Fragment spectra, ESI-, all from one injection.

spec = Spectrum(Spectrum="F1", Pepmass=797.5385, Charge="1-", peak_mz=np.array([152.995,259.243,260.247,281.249,283.265,284.267,303.233,304.237,305.239,419.258,493.296,511.306,512.308,722.620,723.623,724.623,740.571,797.537]), RelativeIntensity=np.array([23,39,8,8,147,35,405,94,11,19,15,35,10,55,40,10,21,999]), annotation=["C3H6O5P-","C19H31-","","","C18H35O2-","","C20H31O2-","","","","","C24H48O9P-","","","","","","precursor"])
Interpretation: Head-group and chain ions give phosphatidylglycerol (or its isomer BMP): PG 18:0_20:4, C44H79O10P, [M-H]-. Chain lengths come from the fragments; sn-positions and double-bond positions are open. RT 581 s.

spec = Spectrum(Spectrum="F2", Pepmass=836.5462, Charge="1-", peak_mz=np.array([152.996,283.265,284.267,329.249,419.258,420.261,421.263,437.268,438.273,465.242,466.246,748.504,749.514,749.675,750.518,751.521,766.542,836.544]), RelativeIntensity=np.array([78,227,79,66,377,168,32,146,61,74,25,267,710,29,342,111,75,999]), annotation=["C3H6O5P-","C18H35O2-","","C22H33O2-","","","","","","C25H38O6P-","","","C43H74O8P- (loss of C3H5NO2)","","","","","precursor"])
Interpretation: [M-H]- of PS 18:0_22:5, C46H80NO10P (rule-based lipid annotation). RT 585 s.

spec = Spectrum(Spectrum="F3", Pepmass=838.5591, Charge="1-", peak_mz=np.array([152.995,241.012,255.233,283.265,331.264,419.258,420.261,437.268,467.257,581.310,582.314,751.530,752.534,753.537,766.541,767.545,768.556,838.556]), RelativeIntensity=np.array([20,33,22,68,23,99,28,26,14,28,12,137,77,23,24,13,51,999]), annotation=["C3H6O5P-","","C16H31O2-","C18H35O2-","C22H35O2-","","","","C25H40O6P-","","","","","","","","C43H79NO8P- (loss of C3H2O2)","precursor"])
Interpretation: C46H81NO10P-; most likely C46H82NO10P as [M-H]-. No structure assigned. Class: Glycerophospholipids. RT 604 s.

spec = Spectrum(Spectrum="F4", Pepmass=864.5817, Charge="1-", peak_mz=np.array([229.196,255.233,256.237,283.243,284.247,327.233,328.237,480.311,481.314,790.542,790.657,790.687,790.722,791.545,791.691,792.549,793.552,864.582]), RelativeIntensity=np.array([13,216,37,151,35,311,80,74,23,999,20,19,16,764,13,266,51,76]), annotation=["","C16H31O2-","","C21H31-","","","","","","","","","","","","","","precursor"])
Interpretation: phosphatidylcholine; PC 16:0_22:6; C46H80NO8P; [M+CH3COO]-. RT 588 s.

spec = Spectrum(Spectrum="F5", Pepmass=838.5582, Charge="1-", peak_mz=np.array([152.995,255.233,283.264,284.268,331.265,419.258,420.261,437.268,438.272,467.259,553.271,581.307,751.531,752.534,753.537,754.542,768.558,838.559]), RelativeIntensity=np.array([58,29,170,35,72,308,86,120,32,61,23,28,672,360,112,23,115,999]), annotation=["C3H6O5P-","C16H31O2-","C18H35O2-","","C22H35O2-","","","","","C25H40O6P-","","","","","","","","precursor"])
Interpretation: C46H81NO10P-; most likely C46H82NO10P as [M-H]-. No structure assigned. Class: Glycerophospholipids. RT 608 s.

spec = Spectrum(Spectrum="F6", Pepmass=762.5132, Charge="1-", peak_mz=np.array([140.011,191.181,196.038,229.196,255.233,256.236,283.243,284.247,285.249,303.233,327.233,328.237,329.240,434.269,452.279,453.283,689.563,762.511]), RelativeIntensity=np.array([20,25,24,62,621,107,492,122,16,110,738,211,27,27,234,69,22,999]), annotation=["","","","C17H25-","C16H31O2-","","C21H31-","","","C20H31O2-","","","","","","","","precursor"])
Interpretation: phosphatidylethanolamine; PE 16:0_22:6; C43H74NO8P; [M-H]-. RT 591 s.

spec = Spectrum(Spectrum="F7", Pepmass=838.5578, Charge="1-", peak_mz=np.array([152.995,283.264,284.268,331.265,332.268,419.258,420.261,421.263,437.269,438.272,467.258,468.261,751.531,751.688,752.534,753.538,754.541,838.550]), RelativeIntensity=np.array([25,79,12,29,6,142,34,7,49,13,28,9,308,11,167,55,12,999]), annotation=["C3H6O5P-","C18H35O2-","","C22H35O2-","","","","","","","C25H40O6P-","","","","","","",""])
Interpretation: Tentative: PS 18:0_22:4 (C46H82NO10P, [M-H]-). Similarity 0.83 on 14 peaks. RT 620 s.

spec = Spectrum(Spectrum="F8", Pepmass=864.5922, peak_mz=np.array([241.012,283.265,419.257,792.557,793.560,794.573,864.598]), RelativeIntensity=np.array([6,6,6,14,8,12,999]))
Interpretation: No confident match or formula. RT 614 s.

spec = Spectrum(Spectrum="F9", Pepmass=864.5816, Charge="1-", peak_mz=np.array([229.197,255.233,256.236,283.243,284.247,327.233,328.236,329.239,480.311,481.314,790.542,790.687,790.723,791.545,792.549,793.552,805.506,864.583]), RelativeIntensity=np.array([11,150,26,123,30,242,70,10,62,23,999,12,12,672,218,46,10,76]), annotation=["","C16H31O2-","","C21H31-","","","","","","","","","","","","","","precursor"])
Interpretation: PC 16:0_22:6, C46H80NO8P, [M+CH3COO]-; phosphatidylcholine by its class-specific fragments. RT 590 s.

spec = Spectrum(Spectrum="F10", Pepmass=788.5301, Charge="1-", peak_mz=np.array([229.196,281.249,282.252,283.243,284.247,303.233,327.233,328.237,419.258,478.295,479.298,701.515,702.518,715.578,716.525,716.583,718.541,788.528]), RelativeIntensity=np.array([35,422,79,347,77,41,519,143,68,145,39,139,72,68,37,29,45,999]), annotation=["C17H25-","C18H33O2-","","C21H31-","","C20H31O2-","","","","","","","C42H73NO5P- (loss of C3H2O3)","","","","","precursor"])
Interpretation: Lipid: PE 18:1_22:6 (C45H76NO8P, [M-H]-). RT 599 s.

spec = Spectrum(Spectrum="F11", Pepmass=864.5809, Charge="1-", peak_mz=np.array([255.233,256.237,283.243,284.247,327.233,328.237,480.311,481.314,552.311,790.542,790.621,790.658,790.688,790.722,791.546,792.549,793.551,864.579]), RelativeIntensity=np.array([314,65,140,33,290,82,73,22,22,999,24,28,26,20,803,315,56,103]), annotation=["C16H31O2-","","C21H31-","","","","","","","","","","","","","","","precursor"])
Interpretation: Level 3: PC 16:0_22:6 | C46H80NO8P | [M+CH3COO]-. RT 583 s.

spec = Spectrum(Spectrum="F12", Pepmass=764.5280, Charge="1-", peak_mz=np.array([140.012,196.038,205.196,255.233,259.243,260.247,281.249,282.253,303.233,303.333,304.237,305.242,329.249,460.284,478.295,479.298,480.302,764.526]), RelativeIntensity=np.array([18,13,17,28,92,24,365,67,999,13,229,58,22,15,118,36,13,791]), annotation=["","","","","C19H31-","","C18H33O2-","","C20H31O2-","","","","","","C23H45NO7P-","","","precursor"])
Interpretation: Fragments are those of a phosphatidylethanolamine. Mass fits PE 18:1_20:4, C43H76NO8P, as [M-H]-. RT 613 s.

spec = Spectrum(Spectrum="F13", Pepmass=797.5386, Charge="1-", peak_mz=np.array([152.995,205.196,259.243,281.249,283.265,284.269,303.233,304.237,305.241,309.280,419.257,493.294,511.305,512.308,722.620,723.624,740.572,797.537]), RelativeIntensity=np.array([30,9,36,12,156,31,420,99,12,10,17,14,46,11,28,19,15,999]), annotation=["C3H6O5P-","","C19H31-","","C18H35O2-","","C20H31O2-","","","","","","C24H48O9P-","","","","","precursor"])
Interpretation: PG 18:0_20:4, C44H79O10P, [M-H]-; phosphatidylglycerol (or its isomer BMP) by its class-specific fragments. Double-bond positions are not determined. RT 583 s.

spec = Spectrum(Spectrum="F14", Pepmass=764.5280, Charge="1-", peak_mz=np.array([140.011,196.038,205.197,255.232,259.243,260.246,281.249,282.252,283.258,303.233,303.352,304.237,305.242,329.249,460.284,478.295,479.299,764.526]), RelativeIntensity=np.array([16,14,20,28,98,19,372,84,14,999,11,225,47,28,20,135,42,873]), annotation=["","","","","C19H31-","","C18H33O2-","","","C20H31O2-","","","","","","C23H45NO7P-","","precursor"])
Interpretation: Head-group and chain ions give phosphatidylethanolamine: PE 18:1_20:4, C43H76NO8P, [M-H]-. RT 611 s.

spec = Spectrum(Spectrum="F15", Pepmass=797.5387, Charge="1-", peak_mz=np.array([152.995,259.243,281.248,283.265,284.268,303.233,304.237,305.242,309.281,419.258,493.296,511.305,512.310,713.514,722.619,723.623,740.571,797.537]), RelativeIntensity=np.array([24,31,11,142,31,379,99,10,8,16,12,34,10,10,19,15,16,999]), annotation=["C3H6O5P-","C19H31-","","C18H35O2-","","C20H31O2-","","","","","","C24H48O9P-","","","","","","precursor"])
Interpretation: phosphatidylglycerol (or its isomer BMP); PG 18:0_20:4; C44H79O10P; [M-H]-. RT 585 s.

spec = Spectrum(Spectrum="F16", Pepmass=834.5264, Charge="1-", peak_mz=np.array([152.995,283.243,283.265,284.268,327.234,328.236,419.258,420.261,421.263,437.268,438.272,463.226,464.231,747.500,748.503,749.510,750.517,834.532]), RelativeIntensity=np.array([120,33,355,66,74,24,691,174,32,284,74,89,29,999,567,337,105,953]), annotation=["C3H6O5P-","","C18H35O2-","","","","","","","","","C25H36O6P-","","","","C43H74O8P- (loss of C3H3NO2)","","precursor"])
Interpretation: Formula only (level 4): C46H78NO10P, [M-H]-. RT 580 s.

spec = Spectrum(Spectrum="F17", Pepmass=797.5386, Charge="1-", peak_mz=np.array([152.995,259.244,281.250,283.264,284.267,303.233,304.237,305.240,419.257,493.294,511.304,512.309,713.515,722.619,723.623,740.570,741.574,797.536]), RelativeIntensity=np.array([16,21,9,90,19,244,58,7,14,10,24,8,18,12,9,17,8,999]), annotation=["C3H6O5P-","C19H31-","","C18H35O2-","","C20H31O2-","","","","C24H46O8P-","C24H48O9P-","","","","","","","precursor"])
Interpretation: [M-H]- of PG 18:0_20:4, C44H79O10P (rule-based lipid annotation). Double-bond positions are not determined. RT 586 s.

spec = Spectrum(Spectrum="F18", Pepmass=836.5446, Charge="1-", peak_mz=np.array([152.995,283.264,284.268,329.249,419.258,420.261,421.264,437.268,438.271,465.242,747.499,748.503,749.513,750.517,751.521,752.525,766.542,836.542]), RelativeIntensity=np.array([88,212,83,45,352,166,33,138,71,57,26,276,712,353,98,21,27,999]), annotation=["C3H6O5P-","C18H35O2-","","C22H33O2-","","","","","","C25H38O6P-","","","C43H74O8P- (loss of C3H5NO2)","","","","","precursor"])
Interpretation: Fragments are those of a phosphatidylserine. Mass fits PS 18:0_22:5, C46H80NO10P, as [M-H]-. RT 583 s.

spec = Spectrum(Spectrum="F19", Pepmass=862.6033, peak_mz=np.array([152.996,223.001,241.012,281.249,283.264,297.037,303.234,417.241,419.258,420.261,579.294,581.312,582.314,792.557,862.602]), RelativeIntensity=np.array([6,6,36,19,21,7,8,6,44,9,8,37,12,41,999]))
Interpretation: Unassigned. RT 606 s.

spec = Spectrum(Spectrum="F20", Pepmass=788.5295, Charge="1-", peak_mz=np.array([229.196,255.234,281.249,282.252,283.243,284.247,303.233,327.233,328.237,419.258,478.295,479.298,701.515,702.518,715.578,716.525,718.541,788.527]), RelativeIntensity=np.array([31,31,409,82,317,76,43,501,142,53,137,41,130,56,60,49,34,999]), annotation=["C17H25-","C16H31O2-","C18H33O2-","","C21H31-","","C20H31O2-","","","","","","","","","","","precursor"])
Interpretation: phosphatidylethanolamine; PE 18:1_22:6; C45H76NO8P; [M-H]-. RT 597 s.

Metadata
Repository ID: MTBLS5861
